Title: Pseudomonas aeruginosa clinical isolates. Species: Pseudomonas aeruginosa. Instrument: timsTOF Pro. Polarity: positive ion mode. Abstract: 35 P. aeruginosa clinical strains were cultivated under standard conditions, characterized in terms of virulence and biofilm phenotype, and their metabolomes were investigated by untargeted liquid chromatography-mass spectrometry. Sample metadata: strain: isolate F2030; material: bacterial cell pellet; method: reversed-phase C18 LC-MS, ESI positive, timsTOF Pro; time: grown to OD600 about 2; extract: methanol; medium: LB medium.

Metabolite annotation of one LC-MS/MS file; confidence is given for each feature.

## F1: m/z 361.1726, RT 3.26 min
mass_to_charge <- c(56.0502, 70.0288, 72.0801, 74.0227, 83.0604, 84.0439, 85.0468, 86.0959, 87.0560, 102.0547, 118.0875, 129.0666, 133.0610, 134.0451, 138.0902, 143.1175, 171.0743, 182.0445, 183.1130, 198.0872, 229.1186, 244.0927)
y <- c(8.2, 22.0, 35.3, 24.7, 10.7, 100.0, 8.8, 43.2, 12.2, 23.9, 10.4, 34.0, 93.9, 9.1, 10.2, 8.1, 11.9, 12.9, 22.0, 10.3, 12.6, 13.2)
label <- c("C3H6N+", "C3H4NO+", "C4H10N+", NA, "C4H7N2+", "C4H6NO+", NA, "C5H12N+", "C3H7N2O+", "C4H8NO2+", NA, "C5H9N2O2+", "C4H9N2O3+", "C4H8NO4+", "C6H10N4+•", "C7H15N2O+", NA, "C8H8NO4+ loss of C6H17N3O3", "C9H15N2O2+ loss of C5H10N2O5", "C8H12N3O3+ loss of C6H13NO4", "C10H17N2O4+ loss of C4H8N2O3", "C9H14N3O5+ loss of C5H11NO2")
Likely formula C14H24N4O7 ([M+H]+, ion C14H25N4O7+).

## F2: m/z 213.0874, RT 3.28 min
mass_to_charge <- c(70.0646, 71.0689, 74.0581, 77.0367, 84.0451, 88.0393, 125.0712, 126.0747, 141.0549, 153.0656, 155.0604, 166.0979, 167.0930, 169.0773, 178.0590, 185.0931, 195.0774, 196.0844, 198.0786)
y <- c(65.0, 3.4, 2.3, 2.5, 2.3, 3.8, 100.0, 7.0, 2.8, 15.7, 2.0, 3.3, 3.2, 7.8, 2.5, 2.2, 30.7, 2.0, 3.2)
label <- c("C4H8N+ loss of C5H5NO4", NA, NA, NA, NA, NA, "C6H9N2O+ loss of C3H4O3", NA, NA, "C7H9N2O2+ loss of C2H4O2", NA, NA, NA, NA, NA, NA, "C9H11N2O3+ loss of H2O", NA, NA)
Ion formula C9H13N2O4+; adduct and structure open. Likely class: Carboxylic acids and derivatives. May be an in-source fragment.

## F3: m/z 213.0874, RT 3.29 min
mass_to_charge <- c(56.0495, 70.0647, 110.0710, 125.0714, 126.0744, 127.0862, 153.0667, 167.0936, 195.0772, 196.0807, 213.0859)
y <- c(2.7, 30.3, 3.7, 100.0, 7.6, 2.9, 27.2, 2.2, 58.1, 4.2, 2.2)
label <- c(NA, "C4H8N+ loss of C5H5NO4", NA, "C6H9N2O+ loss of C3H4O3", NA, NA, "C7H9N2O2+ loss of C2H4O2", NA, "C9H11N2O3+ loss of H2O", NA, "precursor")
Ion formula C9H13N2O4+; adduct and structure open. May be an in-source fragment.

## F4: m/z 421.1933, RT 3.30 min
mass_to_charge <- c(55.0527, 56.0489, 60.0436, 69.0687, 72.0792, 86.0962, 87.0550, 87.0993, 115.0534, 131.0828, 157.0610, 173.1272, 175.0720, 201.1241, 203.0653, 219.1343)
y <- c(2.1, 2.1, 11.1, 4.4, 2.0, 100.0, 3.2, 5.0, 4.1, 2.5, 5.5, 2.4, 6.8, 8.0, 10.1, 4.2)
label <- c(NA, NA, "C2H6NO+", NA, NA, "C5H12N+", NA, NA, "C9H7+", NA, "C6H9N2O3+", NA, "C6H11N2O4+", "C9H17N2O3+", NA, "C9H19N2O4+")
Likely formula C16H28N4O9 ([M+H]+, ion C16H29N4O9+). Likely class: Polypeptides.
Possible structures for C16H28N4O9 [M+H]+ (probability): CCC(C)C(NC(=O)C(CO)NC(=O)C(N)CC(=O)O)C(=O)NC(CO)C(=O)O (in silico): 0.06 | CCC(C)C(NC(=O)C(CC(=O)O)NC(=O)C(N)CO)C(=O)NC(CO)C(=O)O (in silico): 0.04 | none of these: 0.90

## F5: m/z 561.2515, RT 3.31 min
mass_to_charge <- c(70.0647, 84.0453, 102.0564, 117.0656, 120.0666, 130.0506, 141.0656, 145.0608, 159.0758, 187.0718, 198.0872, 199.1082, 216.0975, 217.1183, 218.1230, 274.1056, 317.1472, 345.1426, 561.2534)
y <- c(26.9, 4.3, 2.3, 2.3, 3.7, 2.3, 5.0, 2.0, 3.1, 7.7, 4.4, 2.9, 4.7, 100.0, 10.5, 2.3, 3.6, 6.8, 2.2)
label <- c("C4H8N+", "C4H6NO+", NA, NA, NA, NA, "C6H9N2O2+", NA, NA, "C7H11N2O4+", "C8H12N3O3+", NA, "C8H14N3O4+", "C9H17N2O4+", NA, NA, NA, NA, "precursor")
Likely formula C22H36N6O11 ([M+H]+, ion C22H37N6O11+). Likely class: Polypeptides.

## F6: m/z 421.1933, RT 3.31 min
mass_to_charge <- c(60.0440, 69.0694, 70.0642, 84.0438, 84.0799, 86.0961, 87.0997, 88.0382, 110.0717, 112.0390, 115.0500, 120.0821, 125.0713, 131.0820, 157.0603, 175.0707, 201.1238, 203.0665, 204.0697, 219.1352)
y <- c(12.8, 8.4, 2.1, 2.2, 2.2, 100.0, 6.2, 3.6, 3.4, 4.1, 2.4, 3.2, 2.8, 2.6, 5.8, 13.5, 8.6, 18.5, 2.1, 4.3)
label <- c("C2H6NO+", "C5H9+", NA, NA, NA, "C5H12N+", NA, NA, NA, "C5H6NO2+", NA, NA, NA, NA, "C6H9N2O3+", "C6H11N2O4+", "C9H17N2O3+", "C7H11N2O5+", NA, NA)
Likely formula C16H28N4O9 ([M+H]+, ion C16H29N4O9+).
Possible structures for C16H28N4O9 [M+H]+ (probability): CCC(C)C(NC(=O)C(CO)NC(=O)C(N)CC(=O)O)C(=O)NC(CO)C(=O)O (in silico): 0.06 | CCC(C)C(NC(=O)C(CC(=O)O)NC(=O)C(N)CO)C(=O)NC(CO)C(=O)O (in silico): 0.04 | none of these: 0.90

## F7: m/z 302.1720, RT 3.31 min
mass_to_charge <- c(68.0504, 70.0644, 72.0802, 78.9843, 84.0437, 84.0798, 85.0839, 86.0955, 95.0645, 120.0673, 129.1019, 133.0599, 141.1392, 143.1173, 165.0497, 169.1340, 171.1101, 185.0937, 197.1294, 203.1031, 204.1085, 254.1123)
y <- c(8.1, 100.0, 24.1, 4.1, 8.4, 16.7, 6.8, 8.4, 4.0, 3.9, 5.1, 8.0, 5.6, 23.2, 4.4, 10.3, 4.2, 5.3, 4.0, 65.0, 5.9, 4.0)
label <- c("C4H6N+", "C4H8N+", "C4H10N+", NA, "C4H6NO+", NA, NA, "C5H12N+", NA, NA, "C6H13N2O+ loss of C7H11NO4", "C4H9N2O3+ loss of C9H15NO2", "C8H17N2+ loss of C5H7NO5", "C7H15N2O+ loss of C6H9NO4", NA, "C9H17N2O+ loss of C4H7NO4", NA, NA, NA, "C8H15N2O4+ loss of C5H9NO", NA, NA)
Likely formula C13H23N3O5 ([M+H]+, ion C13H24N3O5+).

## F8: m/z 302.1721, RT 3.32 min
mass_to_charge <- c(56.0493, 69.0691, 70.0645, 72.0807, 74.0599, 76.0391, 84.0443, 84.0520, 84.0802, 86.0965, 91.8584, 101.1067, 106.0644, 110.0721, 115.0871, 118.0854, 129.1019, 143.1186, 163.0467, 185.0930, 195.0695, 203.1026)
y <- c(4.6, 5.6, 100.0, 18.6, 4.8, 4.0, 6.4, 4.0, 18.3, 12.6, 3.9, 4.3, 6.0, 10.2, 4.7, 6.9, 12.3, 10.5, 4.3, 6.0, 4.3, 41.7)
label <- c("C3H6N+", "C5H9+", "C4H8N+", "C4H10N+", "C3H8NO+", "C2H6NO2+", "C4H6NO+", NA, "C5H10N+", "C5H12N+", NA, "C5H13N2+", "C7H8N+ loss of C6H16N2O5", "C5H8N3+ loss of C8H16O5", "C5H11N2O+ loss of C8H13NO4", "C5H12NO2+ loss of C8H12N2O3", "C6H13N2O+ loss of C7H11NO4", "C7H15N2O+ loss of C6H9NO4", NA, "C8H13N2O3+ loss of C5H11NO2", NA, "C8H15N2O4+ loss of C5H9NO")
Likely formula C13H23N3O5 ([M+H]+, ion C13H24N3O5+).

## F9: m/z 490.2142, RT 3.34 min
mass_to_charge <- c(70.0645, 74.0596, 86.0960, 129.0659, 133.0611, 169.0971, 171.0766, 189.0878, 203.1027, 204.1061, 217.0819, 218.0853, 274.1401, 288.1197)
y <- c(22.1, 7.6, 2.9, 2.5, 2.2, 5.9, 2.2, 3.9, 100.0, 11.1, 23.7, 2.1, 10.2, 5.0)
label <- c("C4H8N+", "C3H8NO+", NA, NA, NA, "C8H13N2O2+", NA, NA, "C8H15N2O4+", NA, "C8H13N2O5+", NA, "C11H20N3O5+", "C11H18N3O6+")
Likely formula C19H31N5O10 ([M+H]+, ion C19H32N5O10+). Likely class: Polypeptides.

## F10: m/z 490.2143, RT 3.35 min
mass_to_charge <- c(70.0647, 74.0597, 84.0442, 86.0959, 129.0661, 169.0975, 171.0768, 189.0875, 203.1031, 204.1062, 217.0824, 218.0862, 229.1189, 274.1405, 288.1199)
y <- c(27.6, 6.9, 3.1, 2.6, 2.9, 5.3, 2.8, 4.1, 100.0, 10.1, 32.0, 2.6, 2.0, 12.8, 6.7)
label <- c("C4H8N+", "C3H8NO+", NA, NA, NA, "C8H13N2O2+", NA, "C7H13N2O4+", "C8H15N2O4+", NA, "C8H13N2O5+", NA, NA, "C11H20N3O5+", "C11H18N3O6+")
Likely formula C19H31N5O10 ([M+H]+, ion C19H32N5O10+). Likely class: Polypeptides.

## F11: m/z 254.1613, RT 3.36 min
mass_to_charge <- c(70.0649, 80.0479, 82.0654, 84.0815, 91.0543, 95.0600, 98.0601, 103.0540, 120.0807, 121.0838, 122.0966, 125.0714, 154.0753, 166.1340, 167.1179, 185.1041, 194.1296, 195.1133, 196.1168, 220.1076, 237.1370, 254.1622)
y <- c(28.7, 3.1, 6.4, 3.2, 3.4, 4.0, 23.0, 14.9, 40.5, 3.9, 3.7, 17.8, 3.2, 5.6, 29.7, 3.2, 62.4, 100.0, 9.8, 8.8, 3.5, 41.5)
label <- c("C4H8N+ loss of C7H12N4O2", NA, "C5H8N+ loss of C6H12N4O2", NA, NA, NA, "C5H8NO+ loss of C6H12N4O", "C8H7+ loss of C3H13N5O2", "C8H10N+ loss of C3H10N4O2", NA, NA, "C6H9N2O+ loss of C5H11N3O", NA, "C9H16N3+ loss of C2H4N2O2", "C9H15N2O+ loss of C2H5N3O", NA, "C10H16N3O+ loss of CH4N2O", "C10H15N2O2+ loss of CH5N3", NA, NA, NA, "precursor")
Ion formula C11H20N5O2+; adduct and structure open. Likely class: Carboxylic acids and derivatives.

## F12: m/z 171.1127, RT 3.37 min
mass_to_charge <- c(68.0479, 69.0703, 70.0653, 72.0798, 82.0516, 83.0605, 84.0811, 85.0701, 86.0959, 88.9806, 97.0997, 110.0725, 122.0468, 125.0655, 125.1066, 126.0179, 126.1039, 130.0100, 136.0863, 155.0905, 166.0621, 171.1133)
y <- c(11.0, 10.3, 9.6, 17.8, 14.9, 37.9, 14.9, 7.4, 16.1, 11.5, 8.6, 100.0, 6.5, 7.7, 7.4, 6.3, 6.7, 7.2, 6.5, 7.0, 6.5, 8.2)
label <- c(NA, "C5H9+ loss of C3H6N2O2", "C4H8N+ loss of C4H7NO2", NA, NA, "C4H7N2+ loss of C4H8O2", "C5H10N+ loss of C3H5NO2", NA, "C5H12N+ loss of C3H3NO2", NA, NA, NA, NA, NA, "C7H13N2+ loss of CH2O2", NA, NA, NA, NA, NA, NA, "precursor")
Likely formula C8H14N2O2 ([M+H]+, ion C8H15N2O2+). Likely class: Carboxylic acids and derivatives.

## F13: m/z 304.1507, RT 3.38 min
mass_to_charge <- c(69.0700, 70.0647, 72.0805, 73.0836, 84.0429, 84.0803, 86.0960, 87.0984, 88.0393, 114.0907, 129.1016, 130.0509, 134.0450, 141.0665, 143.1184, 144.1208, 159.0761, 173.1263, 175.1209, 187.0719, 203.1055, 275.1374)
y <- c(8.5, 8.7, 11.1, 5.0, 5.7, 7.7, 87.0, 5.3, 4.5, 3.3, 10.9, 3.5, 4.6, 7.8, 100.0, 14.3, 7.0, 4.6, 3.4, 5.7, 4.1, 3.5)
label <- c("C5H9+", "C4H8N+", "C4H10N+", NA, NA, "C5H10N+", "C5H12N+", NA, "C3H6NO2+", NA, "C6H13N2O+ loss of C6H9NO5", NA, "C4H8NO4+ loss of C8H14N2O2", "C6H9N2O2+ loss of C6H13NO4", "C7H15N2O+ loss of C5H7NO5", NA, "C6H11N2O3+ loss of C6H11NO3", NA, NA, "C7H11N2O4+ loss of C5H11NO2", NA, NA)
Likely formula C12H21N3O6 ([M+H]+, ion C12H22N3O6+).
Possible structures for C12H21N3O6 [M+H]+ (probability): Gly-Ile-Asp, CCC(C)C(NC(=O)CN)C(=O)NC(CC(=O)O)C(=O)O: 0.09 | Gly-Leu-Asp, CC(C)CC(NC(=O)CN)C(=O)NC(CC(=O)O)C(=O)O: 0.04 | none of these: 0.87

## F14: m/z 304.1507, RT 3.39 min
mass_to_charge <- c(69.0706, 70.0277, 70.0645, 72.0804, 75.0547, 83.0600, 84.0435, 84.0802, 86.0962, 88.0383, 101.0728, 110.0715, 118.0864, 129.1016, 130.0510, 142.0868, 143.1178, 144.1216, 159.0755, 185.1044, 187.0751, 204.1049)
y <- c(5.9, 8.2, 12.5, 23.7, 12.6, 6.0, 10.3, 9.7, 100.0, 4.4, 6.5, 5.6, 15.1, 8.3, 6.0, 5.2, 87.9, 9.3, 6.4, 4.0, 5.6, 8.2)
label <- c("C5H9+", NA, "C4H8N+", "C4H10N+", "C2H7N2O+", "C4H7N2+", "C4H6NO+", "C5H10N+", "C5H12N+", NA, NA, "C5H8N3+ loss of C7H14O6", "C5H12NO2+ loss of C7H10N2O4", "C6H13N2O+ loss of C6H9NO5", NA, "C7H12NO2+ loss of C5H10N2O4", "C7H15N2O+ loss of C5H7NO5", NA, "C6H11N2O3+ loss of C6H11NO3", NA, NA, NA)
Likely formula C12H21N3O6 ([M+H]+, ion C12H22N3O6+).
Possible structures for C12H21N3O6 [M+H]+ (probability): Gly-Ile-Asp, CCC(C)C(NC(=O)CN)C(=O)NC(CC(=O)O)C(=O)O: 0.09 | Gly-Leu-Asp, CC(C)CC(NC(=O)CN)C(=O)NC(CC(=O)O)C(=O)O: 0.04 | none of these: 0.87

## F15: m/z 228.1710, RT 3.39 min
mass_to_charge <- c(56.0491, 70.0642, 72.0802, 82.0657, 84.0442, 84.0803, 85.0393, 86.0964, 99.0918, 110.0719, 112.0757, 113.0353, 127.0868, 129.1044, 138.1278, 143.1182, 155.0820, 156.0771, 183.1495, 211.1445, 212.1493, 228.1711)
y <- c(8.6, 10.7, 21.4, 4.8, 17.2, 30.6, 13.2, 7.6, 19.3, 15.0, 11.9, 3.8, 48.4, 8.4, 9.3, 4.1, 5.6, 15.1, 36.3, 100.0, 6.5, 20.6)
label <- c("C3H6N+ loss of C8H16N2O2", "C4H8N+ loss of C7H14N2O2", "C4H10N+ loss of C7H12N2O2", "C5H8N+ loss of C6H14N2O2", "C4H6NO+ loss of C7H16N2O", "C5H10N+ loss of C6H12N2O2", "C3H5N2O+ loss of C8H17NO", "C5H12N+ loss of C6H10N2O2", "C5H11N2+ loss of C6H11NO2", "C5H8N3+ loss of C6H14O2", "C6H10NO+ loss of C5H12N2O", NA, "C6H11N2O+ loss of C5H11NO", NA, "C9H16N+ loss of C2H6N2O2", "C7H15N2O+ loss of C4H7NO", "C7H11N2O2+ loss of C4H11N", "C6H10N3O2+ loss of C5H12", "C10H19N2O+ loss of CH3NO", "C11H19N2O2+ loss of NH3", NA, "precursor")
Ion formula C11H22N3O2+; adduct and structure open.
Possible structures for C11H21N3O2 [M+H]+ (probability): 3-(4-aminobutyl)-6-propan-2-ylpiperazine-2,5-dione, CC(C)C1NC(=O)C(CCCCN)NC1=O (in silico): 0.10 | none of these: 0.90

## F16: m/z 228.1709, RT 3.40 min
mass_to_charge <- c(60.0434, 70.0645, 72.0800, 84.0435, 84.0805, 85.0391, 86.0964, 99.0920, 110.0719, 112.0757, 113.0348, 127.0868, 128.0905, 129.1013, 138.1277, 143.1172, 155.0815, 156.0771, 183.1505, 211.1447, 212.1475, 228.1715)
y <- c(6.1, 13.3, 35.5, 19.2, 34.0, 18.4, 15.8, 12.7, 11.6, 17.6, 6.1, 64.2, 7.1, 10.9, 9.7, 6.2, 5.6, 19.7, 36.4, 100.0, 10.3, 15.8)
label <- c("C2H6NO+ loss of C9H16N2O", "C4H8N+ loss of C7H14N2O2", "C4H10N+ loss of C7H12N2O2", "C4H6NO+ loss of C7H16N2O", "C5H10N+ loss of C6H12N2O2", "C3H5N2O+ loss of C8H17NO", "C5H12N+ loss of C6H10N2O2", "C5H11N2+ loss of C6H11NO2", "C5H8N3+ loss of C6H14O2", "C6H10NO+ loss of C5H12N2O", "C4H5N2O2+ loss of C7H17N", "C6H11N2O+ loss of C5H11NO", NA, NA, "C9H16N+ loss of C2H6N2O2", "C7H15N2O+ loss of C4H7NO", "C7H11N2O2+ loss of C4H11N", "C6H10N3O2+ loss of C5H12", NA, "C11H19N2O2+ loss of NH3", NA, "precursor")
Ion formula C11H22N3O2+; adduct and structure open. Likely class: Carboxylic acids and derivatives.
Possible structures for C11H21N3O2 [M+H]+ (probability): 3-(4-aminobutyl)-6-propan-2-ylpiperazine-2,5-dione, CC(C)C1NC(=O)C(CCCCN)NC1=O (in silico): 0.10 | none of these: 0.90

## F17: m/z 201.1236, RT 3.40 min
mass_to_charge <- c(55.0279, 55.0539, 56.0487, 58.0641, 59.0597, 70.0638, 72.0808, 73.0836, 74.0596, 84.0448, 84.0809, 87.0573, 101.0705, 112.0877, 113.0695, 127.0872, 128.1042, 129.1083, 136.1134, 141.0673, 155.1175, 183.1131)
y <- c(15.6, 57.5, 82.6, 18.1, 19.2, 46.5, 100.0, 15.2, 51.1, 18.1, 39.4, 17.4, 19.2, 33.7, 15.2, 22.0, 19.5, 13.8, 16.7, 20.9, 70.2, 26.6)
label <- c(NA, "C4H7+ loss of C5H10N2O3", "C3H6N+ loss of C6H11NO3", NA, "C2H7N2+ loss of C7H10O3", NA, "C4H10N+ loss of C5H7NO3", NA, "C3H8NO+ loss of C6H9NO2", "C4H6NO+ loss of C5H11NO2", "C5H10N+ loss of C4H7NO3", NA, "C4H9N2O+ loss of C5H8O2", NA, NA, "C6H11N2O+ loss of C3H6O2", NA, NA, NA, NA, "C8H15N2O+ loss of CH2O2", "C9H15N2O2+ loss of H2O")
Ion formula C9H17N2O3+; adduct and structure open. Likely class: Carboxylic acids and derivatives. May be an in-source fragment.

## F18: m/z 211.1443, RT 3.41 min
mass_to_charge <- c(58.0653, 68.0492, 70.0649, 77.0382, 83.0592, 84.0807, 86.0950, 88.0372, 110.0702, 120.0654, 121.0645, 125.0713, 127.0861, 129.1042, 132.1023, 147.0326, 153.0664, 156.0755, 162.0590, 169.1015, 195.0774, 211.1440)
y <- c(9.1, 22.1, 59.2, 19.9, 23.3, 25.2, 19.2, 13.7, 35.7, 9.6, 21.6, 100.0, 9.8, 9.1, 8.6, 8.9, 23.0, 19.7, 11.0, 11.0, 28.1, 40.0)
label <- c("C3H8N+ loss of C8H11NO2", "C4H6N+ loss of C7H13NO2", "C4H8N+ loss of C7H11NO2", "C6H5+ loss of C5H14N2O2", NA, "C5H10N+ loss of C6H9NO2", NA, NA, NA, NA, "C8H9O+ loss of C3H10N2O", "C6H9N2O+ loss of C5H10O", "C6H11N2O+ loss of C5H8O", NA, "C6H14NO2+ loss of C5H5N", NA, "C7H9N2O2+ loss of C4H10", NA, NA, NA, NA, "precursor")
Ion formula C11H19N2O2+; adduct and structure open.

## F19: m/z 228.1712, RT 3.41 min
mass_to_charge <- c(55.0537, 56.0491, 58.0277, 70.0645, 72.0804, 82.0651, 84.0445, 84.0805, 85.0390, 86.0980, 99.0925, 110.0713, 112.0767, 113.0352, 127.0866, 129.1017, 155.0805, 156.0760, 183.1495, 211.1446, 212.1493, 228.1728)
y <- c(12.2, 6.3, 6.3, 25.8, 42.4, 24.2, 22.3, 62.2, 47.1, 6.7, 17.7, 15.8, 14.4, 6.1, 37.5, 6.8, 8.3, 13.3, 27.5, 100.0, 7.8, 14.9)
label <- c("C4H7+ loss of C7H15N3O2", "C3H6N+ loss of C8H16N2O2", NA, "C4H8N+ loss of C7H14N2O2", "C4H10N+ loss of C7H12N2O2", "C5H8N+ loss of C6H14N2O2", "C4H6NO+ loss of C7H16N2O", "C5H10N+ loss of C6H12N2O2", "C3H5N2O+ loss of C8H17NO", NA, "C5H11N2+ loss of C6H11NO2", "C5H8N3+ loss of C6H14O2", "C6H10NO+ loss of C5H12N2O", "C4H5N2O2+ loss of C7H17N", "C6H11N2O+ loss of C5H11NO", "C6H13N2O+ loss of C5H9NO", NA, "C6H10N3O2+ loss of C5H12", "C10H19N2O+ loss of CH3NO", "C11H19N2O2+ loss of NH3", NA, "precursor")
Ion formula C11H22N3O2+; adduct and structure open.
Possible structures for C11H21N3O2 [M+H]+ (probability): 3-(4-aminobutyl)-6-propan-2-ylpiperazine-2,5-dione, CC(C)C1NC(=O)C(CCCCN)NC1=O (in silico): 0.10 | none of these: 0.90

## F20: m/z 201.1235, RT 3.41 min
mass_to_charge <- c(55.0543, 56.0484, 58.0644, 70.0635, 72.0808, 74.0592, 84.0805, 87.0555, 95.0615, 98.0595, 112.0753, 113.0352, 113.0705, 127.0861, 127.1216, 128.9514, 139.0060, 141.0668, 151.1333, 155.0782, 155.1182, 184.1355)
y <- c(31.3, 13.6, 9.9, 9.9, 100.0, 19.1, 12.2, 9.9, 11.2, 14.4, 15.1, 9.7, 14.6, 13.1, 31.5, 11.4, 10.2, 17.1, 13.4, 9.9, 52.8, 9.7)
label <- c("C4H7+ loss of C5H10N2O3", NA, "C3H8N+ loss of C6H9NO3", NA, "C4H10N+ loss of C5H7NO3", "C3H8NO+ loss of C6H9NO2", "C5H10N+ loss of C4H7NO3", "C3H7N2O+ loss of C6H10O2", NA, "C5H8NO+ loss of C4H9NO2", "C6H10NO+ loss of C3H7NO2", "C4H5N2O2+ loss of C5H12O", "C5H9N2O+ loss of C4H8O2", "C6H11N2O+ loss of C3H6O2", NA, NA, NA, "C6H9N2O2+ loss of C3H8O", NA, NA, "C8H15N2O+ loss of CH2O2", NA)
Ion formula C9H17N2O3+; adduct and structure open. May be an in-source fragment.

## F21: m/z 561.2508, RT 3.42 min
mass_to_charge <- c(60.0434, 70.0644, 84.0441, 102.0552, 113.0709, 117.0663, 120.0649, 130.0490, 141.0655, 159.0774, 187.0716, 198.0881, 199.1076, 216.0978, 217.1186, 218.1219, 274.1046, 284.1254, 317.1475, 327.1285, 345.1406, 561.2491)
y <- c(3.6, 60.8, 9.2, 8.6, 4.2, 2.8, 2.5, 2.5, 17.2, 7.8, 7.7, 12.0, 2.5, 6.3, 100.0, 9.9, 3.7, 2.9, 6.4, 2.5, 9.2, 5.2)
label <- c(NA, "C4H8N+", "C4H6NO+", "C4H8NO2+", "C5H9N2O+", NA, NA, NA, "C6H9N2O2+", "C6H11N2O3+", "C7H11N2O4+", "C8H12N3O3+", NA, "C8H14N3O4+", "C9H17N2O4+", NA, NA, NA, NA, NA, NA, "precursor")
Likely formula C22H36N6O11 ([M+H]+, ion C22H37N6O11+).

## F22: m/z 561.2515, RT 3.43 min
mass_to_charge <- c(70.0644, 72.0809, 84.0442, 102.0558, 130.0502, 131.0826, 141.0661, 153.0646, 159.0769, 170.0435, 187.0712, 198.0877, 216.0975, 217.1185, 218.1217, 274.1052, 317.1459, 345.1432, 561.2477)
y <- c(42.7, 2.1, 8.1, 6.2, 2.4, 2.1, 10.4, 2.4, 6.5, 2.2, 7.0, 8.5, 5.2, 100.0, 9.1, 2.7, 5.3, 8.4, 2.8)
label <- c("C4H8N+", NA, "C4H6NO+", "C4H8NO2+", NA, NA, "C6H9N2O2+", NA, "C6H11N2O3+", NA, "C7H11N2O4+", "C8H12N3O3+", "C8H14N3O4+", "C9H17N2O4+", NA, NA, "C12H21N4O6+", NA, "precursor")
Likely formula C22H36N6O11 ([M+H]+, ion C22H37N6O11+). Likely class: Polypeptides.

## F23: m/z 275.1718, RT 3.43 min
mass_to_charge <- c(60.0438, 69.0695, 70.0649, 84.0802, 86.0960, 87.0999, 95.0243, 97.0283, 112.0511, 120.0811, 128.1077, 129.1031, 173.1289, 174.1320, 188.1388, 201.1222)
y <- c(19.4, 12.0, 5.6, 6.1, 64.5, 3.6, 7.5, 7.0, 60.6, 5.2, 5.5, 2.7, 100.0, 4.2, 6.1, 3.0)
label <- c("C2H6NO+", "C5H9+", "C4H8N+", "C5H10N+ loss of C6H13N3O4", "C5H12N+ loss of C6H11N3O4", NA, "C4H3N2O+ loss of C7H20N2O3", "C5H5O2+ loss of C6H18N4O2", "C4H6N3O+ loss of C7H17NO3", "C8H10N+ loss of C3H13N3O4", "C7H14NO+ loss of C4H9N3O3", NA, "C8H17N2O2+ loss of C3H6N2O2", NA, "C8H18N3O2+ loss of C3H5NO2", NA)
Likely formula C11H22N4O4 ([M+H]+, ion C11H23N4O4+). Likely class: Carboxylic acids and derivatives.
Possible structures for C11H22N4O4 [M+H]+ (probability): CC(C)CC(NC(=O)C(N)CO)C(=O)NCC(N)=O: 0.16 | CCC(C)C(NC(=O)C(N)CO)C(=O)NCC(N)=O (in silico): 0.16 | none of these: 0.68

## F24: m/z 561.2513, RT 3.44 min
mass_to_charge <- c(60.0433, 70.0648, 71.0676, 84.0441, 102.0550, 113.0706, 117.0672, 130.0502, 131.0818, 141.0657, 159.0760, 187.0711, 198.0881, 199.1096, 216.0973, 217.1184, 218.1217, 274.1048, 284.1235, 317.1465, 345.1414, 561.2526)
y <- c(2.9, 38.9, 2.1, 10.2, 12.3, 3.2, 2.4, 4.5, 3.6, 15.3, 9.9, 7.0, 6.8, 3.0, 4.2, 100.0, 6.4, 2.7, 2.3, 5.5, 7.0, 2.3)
label <- c(NA, "C4H8N+", NA, "C4H6NO+", "C4H8NO2+", NA, NA, "C5H8NO3+", NA, "C6H9N2O2+", "C6H11N2O3+", "C7H11N2O4+", "C8H12N3O3+", NA, "C8H14N3O4+", "C9H17N2O4+", NA, NA, NA, "C12H21N4O6+", "C13H21N4O7+", "precursor")
Likely formula C22H36N6O11 ([M+H]+, ion C22H37N6O11+). Likely class: Polypeptides.

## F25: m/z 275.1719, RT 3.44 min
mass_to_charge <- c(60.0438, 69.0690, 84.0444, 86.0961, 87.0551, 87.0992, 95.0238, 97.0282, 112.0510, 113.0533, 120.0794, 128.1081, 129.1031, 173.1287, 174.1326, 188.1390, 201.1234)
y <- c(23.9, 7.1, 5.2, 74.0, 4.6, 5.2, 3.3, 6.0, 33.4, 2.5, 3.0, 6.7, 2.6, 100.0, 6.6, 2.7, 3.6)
label <- c("C2H6NO+", "C5H9+", "C4H6NO+ loss of C7H17N3O3", "C5H12N+ loss of C6H11N3O4", "C3H7N2O+ loss of C8H16N2O3", NA, NA, "C5H5O2+ loss of C6H18N4O2", "C4H6N3O+ loss of C7H17NO3", NA, NA, NA, NA, "C8H17N2O2+ loss of C3H6N2O2", NA, NA, NA)
Likely formula C11H22N4O4 ([M+H]+, ion C11H23N4O4+).
Possible structures for C11H22N4O4 [M+H]+ (probability): CCC(C)C(NC(=O)C(N)CO)C(=O)NCC(N)=O (in silico): 0.16 | CC(C)CC(NC(=O)C(N)CO)C(=O)NCC(N)=O: 0.10 | none of these: 0.74
